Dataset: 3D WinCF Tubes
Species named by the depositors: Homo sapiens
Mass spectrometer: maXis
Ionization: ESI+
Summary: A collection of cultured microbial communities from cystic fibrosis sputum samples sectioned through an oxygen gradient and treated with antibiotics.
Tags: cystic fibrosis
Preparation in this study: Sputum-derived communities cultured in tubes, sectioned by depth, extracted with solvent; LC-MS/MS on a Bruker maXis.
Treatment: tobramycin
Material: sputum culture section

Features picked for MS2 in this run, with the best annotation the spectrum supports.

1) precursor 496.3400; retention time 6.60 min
184.073 <1.00> 124.999 <0.17>[C2H6O4P+] 185.077 <0.12> 97.959 <0.08> 124.938 <0.07> 182.920 <0.07> 184.022 <0.06> 268.144 <0.06> 233.050 <0.06> 87.108 <0.06> 194.190 <0.06>[C13H24N+] 167.985 <0.05> 237.091 <0.05> 297.002 <0.05> 186.074 <0.05>[C8H12NO4+] 151.874 <0.05> 292.304 <0.05> 81.066 <0.05>
Annotation?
The ion is C24H51NO7P+. Likely class: Glycerophospholipids.

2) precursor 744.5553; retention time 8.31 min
184.074 <1.00> 605.552 <0.20>[C39H73O4+ (C2H6NO4P lost)] 601.519 <0.13>[C39H69O4+ (C2H10NO4P lost)] 602.520 <0.07>[C35H73NO4P+ (C6H6O4 lost)] 308.296 <0.06>[C20H38NO+] 317.247 <0.06>[C21H33O2+] 603.535 <0.06>[C39H71O4+ (C2H8NO4P lost)] 124.997 <0.06> 606.558 <0.05> 95.087 <0.05> 96.091 <0.05> 179.083 <0.04>[C7H16O3P+] 268.968 <0.04> 111.119 <0.04> 341.320 <0.04> 184.956 <0.04> 471.328 <0.04> 683.499 <0.04>
What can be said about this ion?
The ion is C41H79NO8P+.

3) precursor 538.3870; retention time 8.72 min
397.367 <1.00>[C25H49O3+ (C2H8NO4P lost)] 282.286 <0.20> 398.363 <0.17>[C24H48NO3+ (C3H9O4P lost)] 366.372 <0.17>[C24H48NO+ (C3H9O6P lost)] 397.429 <0.15> 339.245 <0.14> 399.383 <0.14>[C25H51O3+ (C2H6NO4P lost)] 264.265 <0.13> 122.098 <0.13> 184.072 <0.12> 240.190 <0.12> 341.342 <0.12>[C22H45O2+ (C5H12NO5P lost)] 434.049 <0.11> 256.124 <0.11> 386.258 <0.11> 273.127 <0.11> 523.527 <0.11> 341.240 <0.10>
What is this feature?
Tentative composition C27H57NO7P+.

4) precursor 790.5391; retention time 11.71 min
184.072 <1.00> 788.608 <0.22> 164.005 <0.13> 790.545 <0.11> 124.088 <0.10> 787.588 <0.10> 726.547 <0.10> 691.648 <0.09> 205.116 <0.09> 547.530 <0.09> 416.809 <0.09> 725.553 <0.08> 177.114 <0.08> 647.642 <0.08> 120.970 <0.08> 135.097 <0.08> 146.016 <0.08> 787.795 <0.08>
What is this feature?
Tentative composition C45H77NO8P+.
